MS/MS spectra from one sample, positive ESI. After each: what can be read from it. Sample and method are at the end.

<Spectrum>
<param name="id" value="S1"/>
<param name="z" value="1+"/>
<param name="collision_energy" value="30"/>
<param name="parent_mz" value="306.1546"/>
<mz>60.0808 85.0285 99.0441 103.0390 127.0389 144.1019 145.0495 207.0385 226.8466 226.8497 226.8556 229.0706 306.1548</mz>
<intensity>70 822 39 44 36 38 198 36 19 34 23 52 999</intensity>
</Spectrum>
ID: Ion formula C13H24NO7+; adduct and structure open. Class: Fatty Acyls. Estimated probability 1.00.
Fragment ions: 306.1548 precursor; 229.0706 C10H13O6+ (C3H11NO lost); 145.0495 C6H9O4+; 144.1019 C7H14NO2+; 127.0389 C6H7O3+; 103.0390 C4H7O3+; 99.0441 C5H7O2+; 85.0285 C4H5O2+; 60.0808 C3H10N+

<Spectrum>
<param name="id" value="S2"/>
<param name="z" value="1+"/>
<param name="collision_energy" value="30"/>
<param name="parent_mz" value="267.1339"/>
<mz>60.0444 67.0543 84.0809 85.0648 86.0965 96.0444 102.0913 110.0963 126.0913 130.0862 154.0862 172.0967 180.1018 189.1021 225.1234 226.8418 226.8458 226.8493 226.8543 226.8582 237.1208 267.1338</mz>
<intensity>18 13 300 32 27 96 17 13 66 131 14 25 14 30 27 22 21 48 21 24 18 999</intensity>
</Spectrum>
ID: Ion C13H19N2O4+, likely [M+H]+ of C13H18N2O4; structure open. Class: Carboxylic acids and derivatives. Estimated probability 0.70.
Candidates for C13H18N2O4 [M+H]+, with the chance of each: 12% CC(=O)NC(CCCCn1ccc(=O)cc1)C(=O)O (in silico); 3% CC(=O)NC(CCCC[n+]1cccc(O)c1)C(=O)[O-] (in silico); 85% not listed
Fragment ions: 267.1338 precursor; 225.1234 C11H17N2O3+ (C2H2O lost); 189.1021 C11H13N2O+ (C2H6O3 lost); 180.1018 C10H14NO2+ (C3H5NO2 lost); 172.0967 C8H14NO3+ (C5H5NO lost); 154.0862 C8H12NO2+; 130.0862 C6H12NO2+; 126.0913 C7H12NO+; 110.0963 C7H12N+; 102.0913 C5H12NO+; 96.0444 C5H6NO+; 86.0965 C5H12N+; 85.0648 C5H9O+; 84.0809 C5H10N+; 67.0543 C5H7+; 60.0444 C2H6NO+

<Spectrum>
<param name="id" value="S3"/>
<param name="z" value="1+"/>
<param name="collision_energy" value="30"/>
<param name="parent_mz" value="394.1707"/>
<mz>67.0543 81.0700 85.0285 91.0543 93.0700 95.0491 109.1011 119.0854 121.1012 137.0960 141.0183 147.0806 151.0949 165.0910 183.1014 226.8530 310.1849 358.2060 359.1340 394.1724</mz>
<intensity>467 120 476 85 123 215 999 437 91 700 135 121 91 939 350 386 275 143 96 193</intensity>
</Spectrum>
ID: Ion C16H28NO10+, likely [M+NH4]+ of C16H24O10; structure open. Estimated probability 0.95.
Fragment ions: 394.1724 precursor; 359.1340 C16H23O9+ (H2O + NH3 lost); 183.1014 C10H15O3+; 165.0910 C10H13O2+; 147.0806 C10H11O+; 141.0183 C6H5O4+; 137.0960 C9H13O+; 121.1012 C9H13+; 119.0854 C9H11+; 109.1011 C8H13+; 95.0491 C6H7O+; 93.0700 C7H9+; 91.0543 C7H7+; 85.0285 C4H5O2+; 81.0700 C6H9+; 67.0543 C5H7+

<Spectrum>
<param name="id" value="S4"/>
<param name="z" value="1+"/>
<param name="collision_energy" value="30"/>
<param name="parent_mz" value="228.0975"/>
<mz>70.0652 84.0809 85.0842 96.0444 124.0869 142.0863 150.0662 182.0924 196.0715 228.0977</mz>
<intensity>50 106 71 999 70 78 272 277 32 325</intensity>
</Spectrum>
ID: Ion C9H14N3O4+, likely [M+H]+ of C9H13N3O4; structure open. Estimated probability 0.78.
Candidates for C9H13N3O4 [M+H]+, with the chance of each: 29% COCC(=O)NC(Cc1cnc[nH]1)C(=O)O; 12% Deoxycytidine, N=c1ccn(C2CC(O)C(CO)O2)c(O)n1; 3% 2-(hydroxymethyl)-5-(pyrimidin-2-ylamino)oxolane-3,4-diol, OCC1OC(Nc2ncccn2)C(O)C1O; 56% not listed
Fragment ions: 228.0977 precursor; 182.0924 C8H12N3O2+ (CH2O2 lost); 150.0662 C7H8N3O+ (C2H6O3 lost); 142.0863 C7H12NO2+ (C2H2N2O2 lost); 124.0869 C6H10N3+; 96.0444 C5H6NO+; 84.0809 C5H10N+; 70.0652 C4H8N+

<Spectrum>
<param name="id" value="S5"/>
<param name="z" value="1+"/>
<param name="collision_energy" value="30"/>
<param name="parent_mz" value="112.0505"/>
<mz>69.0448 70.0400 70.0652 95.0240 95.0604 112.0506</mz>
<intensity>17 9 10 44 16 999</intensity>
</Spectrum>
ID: Ion formula C4H6N3O+; adduct and structure open. May be an in-source fragment. Estimated probability 1.00.
Fragment ions: 112.0506 precursor; 95.0240 C4H3N2O+ (NH3 lost); 69.0448 C3H5N2+ (HNCO lost)

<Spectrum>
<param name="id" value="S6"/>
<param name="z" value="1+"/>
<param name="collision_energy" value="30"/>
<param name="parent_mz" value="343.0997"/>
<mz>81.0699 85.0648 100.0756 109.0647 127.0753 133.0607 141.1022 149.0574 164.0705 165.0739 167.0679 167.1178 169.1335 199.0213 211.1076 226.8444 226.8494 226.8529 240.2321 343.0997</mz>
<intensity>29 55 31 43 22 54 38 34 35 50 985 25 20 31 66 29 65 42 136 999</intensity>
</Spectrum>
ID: Ion C13H20NaO9+, likely [M+Na]+ of C13H20O9; structure open. Estimated probability 0.96.
Fragment ions: 343.0997 precursor; 167.0679 C7H12NaO3+; 109.0647 C7H9O+; 85.0648 C5H9O+

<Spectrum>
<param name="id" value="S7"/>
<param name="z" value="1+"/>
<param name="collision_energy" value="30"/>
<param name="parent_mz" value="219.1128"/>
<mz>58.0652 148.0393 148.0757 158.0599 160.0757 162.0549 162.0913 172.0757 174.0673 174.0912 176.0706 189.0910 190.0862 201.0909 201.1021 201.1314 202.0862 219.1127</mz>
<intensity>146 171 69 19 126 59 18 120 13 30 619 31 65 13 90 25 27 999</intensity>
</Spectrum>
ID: Ion formula C12H15N2O2+; adduct and structure open. Estimated probability 1.00.
Fragment ions: 219.1127 precursor; 202.0862 C12H12NO2+ (NH3 lost); 201.1021 C12H13N2O+ (H2O lost); 190.0862 C11H12NO2+ (CH3N lost); 176.0706 C10H10NO2+ (C2H5N lost); 174.0912 C11H12NO+ (CH3NO lost); 172.0757 C11H10NO+ (CH5NO lost); 162.0549 C9H8NO2+ (C3H7N lost); 160.0757 C10H10NO+ (C2H5NO lost); 148.0757 C9H10NO+ (C3H5NO lost); 148.0393 C8H6NO2+ (C4H9N lost); 58.0652 C3H8N+

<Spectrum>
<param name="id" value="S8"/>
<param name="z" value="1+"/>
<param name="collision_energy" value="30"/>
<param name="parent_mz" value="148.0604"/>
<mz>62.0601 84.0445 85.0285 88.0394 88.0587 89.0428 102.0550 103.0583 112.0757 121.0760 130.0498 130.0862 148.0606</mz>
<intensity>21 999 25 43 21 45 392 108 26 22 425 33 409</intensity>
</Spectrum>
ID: [M+H]+, C5H9NO4, C(CC(N)C(=O)O)C(=O)O, glutamic acid [level 2] Isomers are not excluded. Belongs to Carboxylic acids and derivatives. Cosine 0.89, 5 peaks.
Fragment ions: 148.0606 precursor; 130.0498 C5H8NO3+ (H2O lost); 102.0550 C4H8NO2+ (CH2O2 lost); 85.0285 C4H5O2+ (CH5NO2 lost); 84.0445 C4H6NO+ (CH2O2 + H2O lost)

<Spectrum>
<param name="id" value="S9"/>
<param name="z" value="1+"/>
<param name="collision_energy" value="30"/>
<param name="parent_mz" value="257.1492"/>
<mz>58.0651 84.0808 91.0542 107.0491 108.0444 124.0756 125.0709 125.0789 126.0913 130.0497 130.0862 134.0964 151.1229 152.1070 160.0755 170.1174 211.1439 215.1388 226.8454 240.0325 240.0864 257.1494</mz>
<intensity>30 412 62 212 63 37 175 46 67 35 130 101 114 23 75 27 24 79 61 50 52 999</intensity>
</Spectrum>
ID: Best ion formula, uncertain: C12H21N2O4+. Estimated probability 0.64.
Fragment ions: 257.1494 precursor; 215.1388 C10H19N2O3+ (C2H2O lost); 211.1439 C11H19N2O2+ (CH2O2 lost); 170.1174 C9H16NO2+ (C3H5NO2 lost); 160.0755 C10H10NO+ (C2H11NO3 lost); 152.1070 C9H14NO+; 151.1229 C9H15N2+; 134.0964 C9H12N+; 130.0862 C6H12NO2+; 130.0497 C5H8NO3+; 126.0913 C7H12NO+; 125.0709 C6H9N2O+; 124.0756 C7H10NO+; 108.0444 C6H6NO+; 107.0491 C7H7O+; 91.0542 C7H7+; 84.0808 C5H10N+; 58.0651 C3H8N+

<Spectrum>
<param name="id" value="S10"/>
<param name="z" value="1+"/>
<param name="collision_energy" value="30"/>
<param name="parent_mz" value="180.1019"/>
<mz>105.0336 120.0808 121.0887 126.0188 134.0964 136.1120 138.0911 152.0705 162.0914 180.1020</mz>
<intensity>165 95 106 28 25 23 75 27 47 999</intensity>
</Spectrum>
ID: Ion formula C10H14NO2+; adduct and structure open. Estimated probability 1.00.
Fragment ions: 180.1020 precursor; 162.0914 C10H12NO+ (H2O lost); 152.0705 C8H10NO2+ (C2H4 lost); 138.0911 C8H12NO+ (C2H2O lost); 136.1120 C9H14N+ (CO2 lost); 134.0964 C9H12N+ (CH2O2 lost); 121.0887 C8H11N+•; 120.0808 C8H10N+ (C2H4O2 lost); 105.0336 C7H5O+ (C3H9NO lost)

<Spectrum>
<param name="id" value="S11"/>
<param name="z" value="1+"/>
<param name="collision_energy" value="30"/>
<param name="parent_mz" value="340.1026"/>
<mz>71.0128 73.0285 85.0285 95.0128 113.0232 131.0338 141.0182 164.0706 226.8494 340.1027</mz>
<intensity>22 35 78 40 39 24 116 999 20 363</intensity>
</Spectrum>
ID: Ion C15H18NO8+, likely [M+H]+ of C15H17NO8; structure open. Class: Organooxygen compounds. Estimated probability 0.97.
Candidates for C15H17NO8 [M+H]+, with the chance of each: 29% O=C1CCc2cc(OC3OC(C(=O)O)C(O)C(O)C3O)ccc2N1; 4% C=CC(=O)Nc1ccc(OC2OC(C(=O)O)C(O)C(O)C2O)cc1; 4% 5-Hydroxy-6-methoxyindole glucuronide, COc1cc2[nH]ccc2cc1OC1OC(C(=O)O)C(O)C(O)C1O; 63% not listed
Fragment ions: 340.1027 precursor; 164.0706 C9H10NO2+; 141.0182 C6H5O4+; 85.0285 C4H5O2+

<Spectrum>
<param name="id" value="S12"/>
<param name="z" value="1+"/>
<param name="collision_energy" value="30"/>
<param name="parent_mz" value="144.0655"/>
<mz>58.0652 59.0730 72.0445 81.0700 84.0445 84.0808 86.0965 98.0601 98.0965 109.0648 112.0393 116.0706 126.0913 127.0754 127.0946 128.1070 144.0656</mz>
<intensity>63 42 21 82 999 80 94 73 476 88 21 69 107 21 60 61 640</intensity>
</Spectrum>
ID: Ion C6H10NO3+, likely [M+H]+ of C6H9NO3; structure open. Estimated probability 0.95.
Candidates, with the chance of each: 36% Methyl L-pyroglutamate, COC(=O)C1CCC(O)=N1 as [M+H]+; 11% Glutamic acid gamma methyl ester, COC(=O)CCC(N)C(=O)O as [M+H-H2O]+; 3% COC(=O)C1CC(O)C=N1 as [M+H]+ (in silico); 50% not listed
Fragment ions: 144.0656 precursor; 116.0706 C5H10NO2+ (CO lost); 98.0601 C5H8NO+ (CH2O2 lost); 84.0445 C4H6NO+ (C2H4O2 lost); 58.0652 C3H8N+ (C3H2O3 lost)

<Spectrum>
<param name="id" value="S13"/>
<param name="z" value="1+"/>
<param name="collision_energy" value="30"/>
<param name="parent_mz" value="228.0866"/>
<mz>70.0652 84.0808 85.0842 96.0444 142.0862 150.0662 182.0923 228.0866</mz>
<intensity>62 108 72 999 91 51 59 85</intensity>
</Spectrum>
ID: Ion formula C10H14NO5+; adduct and structure open. Estimated probability 0.99.
Candidates for C10H13NO5 [M+H]+, with the chance of each: 30% O=c1ccn(C2OC(CO)C(O)C2O)cc1; 20% O=c1ccccn1C1OC(CO)C(O)C1O; 50% not listed
Fragment ions: 228.0866 precursor; 142.0862 C7H12NO2+ (C3H2O3 lost); 96.0444 C5H6NO+; 84.0808 C5H10N+; 70.0652 C4H8N+

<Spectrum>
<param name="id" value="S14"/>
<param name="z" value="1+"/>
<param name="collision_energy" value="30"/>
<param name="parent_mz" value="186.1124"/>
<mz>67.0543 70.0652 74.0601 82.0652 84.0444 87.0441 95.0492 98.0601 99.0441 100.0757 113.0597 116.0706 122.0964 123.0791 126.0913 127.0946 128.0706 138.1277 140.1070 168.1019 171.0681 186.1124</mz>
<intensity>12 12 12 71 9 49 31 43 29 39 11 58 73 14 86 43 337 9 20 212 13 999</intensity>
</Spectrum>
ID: Ion formula C9H16NO3+; adduct and structure open. Estimated probability 0.99.
Fragment ions: 186.1124 precursor; 168.1019 C9H14NO2+ (H2O lost); 140.1070 C8H14NO+ (CH2O2 lost); 128.0706 C6H10NO2+ (C3H6O lost); 126.0913 C7H12NO+ (C2H4O2 lost); 122.0964 C8H12N+ (CH2O2 + H2O lost); 116.0706 C5H10NO2+ (C4H6O lost); 100.0757 C5H10NO+ (C4H6O2 lost); 99.0441 C5H7O2+ (C4H9NO lost); 98.0601 C5H8NO+ (C4H8O2 lost); 95.0492 C6H7O+ (C3H9NO2 lost); 87.0441 C4H7O2+ (C5H9NO lost); 82.0652 C5H8N+

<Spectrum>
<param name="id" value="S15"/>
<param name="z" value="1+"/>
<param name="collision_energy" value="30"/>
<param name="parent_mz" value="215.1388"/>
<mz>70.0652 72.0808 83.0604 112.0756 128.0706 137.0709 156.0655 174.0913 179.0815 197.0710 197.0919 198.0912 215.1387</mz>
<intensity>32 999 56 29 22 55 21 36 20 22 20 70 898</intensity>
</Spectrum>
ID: Ion C10H19N2O3+, likely [M+H]+ of C10H18N2O3; structure open. Class: Carboxylic acids and derivatives. Estimated probability 0.93.
Candidates for C10H18N2O3 [M+H]+, with the chance of each: 7% 1-[2-(propylamino)acetyl]pyrrolidine-2-carboxylic acid, CCCNCC(=O)N1CCCC1C(=O)O; 5% Valylproline, CC(C)C(N)C(=O)N1CCCC1C(=O)O; 4% 1-[2-(propan-2-ylamino)acetyl]pyrrolidine-2-carboxylic acid, CC(C)NCC(=O)N1CCCC1C(=O)O; 84% not listed
Fragment ions: 215.1387 precursor; 137.0709 C7H9N2O+ (C3H10O2 lost); 83.0604 C4H7N2+; 72.0808 C4H10N+

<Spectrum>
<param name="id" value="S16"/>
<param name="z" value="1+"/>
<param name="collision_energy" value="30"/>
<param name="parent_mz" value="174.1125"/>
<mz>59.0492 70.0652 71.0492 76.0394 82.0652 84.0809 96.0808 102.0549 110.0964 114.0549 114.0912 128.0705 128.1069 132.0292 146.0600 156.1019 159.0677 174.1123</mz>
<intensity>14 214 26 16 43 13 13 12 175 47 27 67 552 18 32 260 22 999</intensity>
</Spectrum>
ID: Ion C8H16NO3+, likely [M+H]+ of C8H15NO3; structure open. Class: Carboxylic acids and derivatives. Estimated probability 0.97.
Candidates for C8H15NO3 [M+H]+, with the chance of each: 10% 1-(2-hydroxypropyl)pyrrolidine-2-carboxylic acid, CC(O)CN1CCCC1C(=O)O; 90% not listed
Fragment ions: 174.1123 precursor; 156.1019 C8H14NO2+ (H2O lost); 128.1069 C7H14NO+ (CH2O2 lost); 128.0705 C6H10NO2+ (C2H6O lost); 114.0912 C6H12NO+ (C2H4O2 lost); 114.0549 C5H8NO2+ (C3H8O lost); 110.0964 C7H12N+ (CH2O2 + H2O lost); 82.0652 C5H8N+ (C3H8O3 lost); 71.0492 C4H7O+; 70.0652 C4H8N+

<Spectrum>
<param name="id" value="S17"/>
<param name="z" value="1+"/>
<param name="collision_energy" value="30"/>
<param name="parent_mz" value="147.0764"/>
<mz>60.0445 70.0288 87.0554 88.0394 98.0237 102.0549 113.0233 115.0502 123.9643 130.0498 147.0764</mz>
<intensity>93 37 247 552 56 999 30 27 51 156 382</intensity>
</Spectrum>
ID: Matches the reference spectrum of Asparagine methyl ester. Formula C5H10N2O3, ion [M+H]+, structure COC(=O)C(N)CC(N)=O. Compound class: Carboxylic acids and derivatives. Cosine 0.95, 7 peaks.
Fragment ions: 147.0764 precursor; 130.0498 C5H8NO3+ (NH3 lost); 102.0549 C4H8NO2+ (CH3NO lost); 98.0237 C4H4NO2+ (CH7NO lost); 88.0394 C3H6NO2+ (C2H5NO lost); 87.0554 C3H7N2O+ (C2H4O2 lost); 70.0288 C3H4NO+ (C2H7NO2 lost); 60.0445 C2H6NO+ (C3H5NO2 lost)

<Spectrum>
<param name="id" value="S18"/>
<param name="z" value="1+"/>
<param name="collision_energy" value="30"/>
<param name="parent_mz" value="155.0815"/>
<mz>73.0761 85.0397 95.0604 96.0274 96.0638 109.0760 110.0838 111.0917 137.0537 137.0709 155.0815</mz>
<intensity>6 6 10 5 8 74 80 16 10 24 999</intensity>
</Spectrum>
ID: Ion formula C7H11N2O2+; adduct and structure open. Estimated probability 1.00.
Candidates for C7H10N2O2 [M+H]+, with the chance of each: 9% 2-(3,5-dimethylimidazol-4-yl)acetic acid, Cc1ncn(C)c1CC(=O)O; 3% 2-(2,3-dimethylimidazol-4-yl)acetic acid, Cc1ncc(CC(=O)O)n1C; 88% not listed
Fragment ions: 155.0815 precursor; 137.0709 C7H9N2O+ (H2O lost); 111.0917 C6H11N2+ (CO2 lost); 109.0760 C6H9N2+ (CH2O2 lost); 95.0604 C5H7N2+ (C2H4O2 lost); 85.0397 C3H5N2O+ (C4H6O lost); 73.0761 C3H9N2+ (C4H2O2 lost)

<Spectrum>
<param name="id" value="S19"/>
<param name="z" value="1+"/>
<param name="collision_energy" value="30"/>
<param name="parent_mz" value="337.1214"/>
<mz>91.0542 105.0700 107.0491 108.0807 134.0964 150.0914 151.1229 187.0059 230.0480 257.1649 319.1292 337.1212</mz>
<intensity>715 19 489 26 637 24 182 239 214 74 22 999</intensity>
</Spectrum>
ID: Ion C16H21N2O4S+, likely [M+H]+ of C16H20N2O4S; structure open. Estimated probability 0.79.
Fragment ions: 337.1212 precursor; 257.1649 C16H21N2O+ (SO3 lost); 230.0480 C9H12NO4S+; 187.0059 C7H7O4S+; 151.1229 C9H15N2+; 134.0964 C9H12N+; 107.0491 C7H7O+; 91.0542 C7H7+

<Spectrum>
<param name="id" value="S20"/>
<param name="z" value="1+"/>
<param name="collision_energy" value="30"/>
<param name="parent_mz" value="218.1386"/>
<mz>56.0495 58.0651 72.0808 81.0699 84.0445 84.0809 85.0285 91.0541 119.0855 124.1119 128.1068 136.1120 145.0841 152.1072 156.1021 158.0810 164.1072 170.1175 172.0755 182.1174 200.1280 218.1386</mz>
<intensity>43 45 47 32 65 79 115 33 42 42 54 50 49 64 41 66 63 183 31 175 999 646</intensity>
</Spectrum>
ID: Ion formula C10H20NO4+; adduct and structure open. Estimated probability 0.99.
Fragment ions: 218.1386 precursor; 200.1280 C10H18NO3+ (H2O lost); 182.1174 C10H16NO2+ (2 H2O lost); 170.1175 C9H16NO2+ (CH4O2 lost); 164.1072 C10H14NO+ (3 H2O lost); 158.0810 C7H12NO3+ (C3H8O lost); 156.1021 C8H14NO2+ (C2H6O2 lost); 152.1072 C9H14NO+ (CH6O3 lost); 136.1120 C9H14N+ (CH6O4 lost); 128.1068 C7H14NO+ (C3H6O3 lost); 124.1119 C8H14N+ (C2H6O4 lost); 119.0855 C9H11+ (CH9NO4 lost); 85.0285 C4H5O2+; 84.0809 C5H10N+; 84.0445 C4H6NO+; 72.0808 C4H10N+; 58.0651 C3H8N+; 56.0495 C3H6N+

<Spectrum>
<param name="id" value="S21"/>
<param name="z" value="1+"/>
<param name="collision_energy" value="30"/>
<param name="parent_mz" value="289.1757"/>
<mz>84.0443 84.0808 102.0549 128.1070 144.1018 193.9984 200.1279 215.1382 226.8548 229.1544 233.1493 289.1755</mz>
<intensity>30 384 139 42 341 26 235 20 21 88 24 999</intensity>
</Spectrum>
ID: Ion C13H25N2O5+, likely [M+H]+ of C13H24N2O5; structure open. Class: Carboxylic acids and derivatives. Estimated probability 0.94.
Fragment ions: 289.1755 precursor; 233.1493 C10H21N2O4+ (C3H4O lost); 229.1544 C11H21N2O3+ (C2H4O2 lost); 215.1382 C10H19N2O3+ (C3H6O2 lost); 200.1279 C10H18NO3+ (C3H7NO2 lost); 144.1018 C7H14NO2+; 128.1070 C7H14NO+; 102.0549 C4H8NO2+; 84.0808 C5H10N+; 84.0443 C4H6NO+

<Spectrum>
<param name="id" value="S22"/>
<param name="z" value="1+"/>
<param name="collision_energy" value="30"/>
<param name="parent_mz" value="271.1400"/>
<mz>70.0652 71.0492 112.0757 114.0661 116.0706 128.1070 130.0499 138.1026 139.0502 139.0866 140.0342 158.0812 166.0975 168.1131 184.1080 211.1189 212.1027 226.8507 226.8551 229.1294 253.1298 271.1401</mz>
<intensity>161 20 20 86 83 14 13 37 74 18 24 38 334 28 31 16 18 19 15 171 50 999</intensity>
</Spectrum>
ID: Ion C11H19N4O4+, likely [M+H]+ of C11H18N4O4; structure open. Class: Carboxylic acids and derivatives. Estimated probability 0.97.
Candidates for C11H18N4O4 [M+H]+, with the chance of each: 20% CC(=O)NC(CCCN=C1NC(=O)C(C)N1)C(=O)O (in silico); 80% not listed
Fragment ions: 271.1401 precursor; 253.1298 C11H17N4O3+ (H2O lost); 229.1294 C9H17N4O3+ (C2H2O lost); 212.1027 C9H14N3O3+ (C2H5NO lost); 211.1189 C9H15N4O2+ (C2H4O2 lost); 184.1080 C8H14N3O2+ (C3H5NO2 lost); 168.1131 C8H14N3O+; 166.0975 C8H12N3O+; 158.0812 C7H12NO3+; 140.0342 C6H6NO3+; 139.0866 C7H11N2O+; 139.0502 C6H7N2O2+; 138.1026 C7H12N3+; 128.1070 C7H14NO+; 116.0706 C5H10NO2+; 114.0661 C4H8N3O+; 112.0757 C6H10NO+; 71.0492 C4H7O+; 70.0652 C4H8N+

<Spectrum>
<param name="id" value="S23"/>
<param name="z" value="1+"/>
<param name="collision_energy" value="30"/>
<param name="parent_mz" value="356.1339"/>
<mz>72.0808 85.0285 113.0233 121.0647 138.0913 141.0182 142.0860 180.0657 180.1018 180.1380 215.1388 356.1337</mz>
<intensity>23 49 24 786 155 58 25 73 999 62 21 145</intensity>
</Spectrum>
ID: Ion C16H22NO8+, likely [M+H]+ of C16H21NO8; structure open. Class: Organooxygen compounds. Estimated probability 0.99.
Candidates for C16H21NO8 [M+H]+, with the chance of each: 21% CC(=O)NCCc1ccc(OC2OC(C(=O)O)C(O)C(O)C2O)cc1 (in silico); 79% not listed
Fragment ions: 356.1337 precursor; 180.1380 C11H18NO+; 180.1018 C10H14NO2+; 180.0657 C9H10NO3+; 141.0182 C6H5O4+; 138.0913 C8H12NO+; 121.0647 C8H9O+; 85.0285 C4H5O2+

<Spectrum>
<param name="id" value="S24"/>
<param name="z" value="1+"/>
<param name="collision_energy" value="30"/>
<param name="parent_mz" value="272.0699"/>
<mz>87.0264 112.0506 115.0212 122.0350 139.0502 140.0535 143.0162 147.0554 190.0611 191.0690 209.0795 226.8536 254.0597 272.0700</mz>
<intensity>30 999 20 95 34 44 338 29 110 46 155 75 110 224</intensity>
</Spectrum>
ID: Ion C10H14N3O4S+, likely [M+H]+ of C10H13N3O4S; structure open. Estimated probability 0.79.
Fragment ions: 272.0700 precursor; 254.0597 C10H12N3O3S+ (H2O lost); 209.0795 C9H11N3O3+•; 190.0611 C9H8N3O2+ (CH6O2S lost); 143.0162 C6H7O2S+; 140.0535 C7H10NS+; 122.0350 C5H4N3O+; 112.0506 C4H6N3O+

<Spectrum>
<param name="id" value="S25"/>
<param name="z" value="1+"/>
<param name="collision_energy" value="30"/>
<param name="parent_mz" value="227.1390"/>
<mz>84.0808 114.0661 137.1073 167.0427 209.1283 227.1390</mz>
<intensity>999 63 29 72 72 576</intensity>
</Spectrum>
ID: Ion C11H19N2O3+, likely [M+H]+ of C11H18N2O3; structure open. Class: Carboxylic acids and derivatives. Estimated probability 0.98.
Candidates for C11H18N2O3 [M+H]+, with the chance of each: 19% 1-(piperidine-2-carbonyl)pyrrolidine-2-carboxylic acid, O=C(O)C1CCCN1C(=O)C1CCCCN1; 81% not listed
Fragment ions: 227.1390 precursor; 209.1283 C11H17N2O2+ (H2O lost); 84.0808 C5H10N+
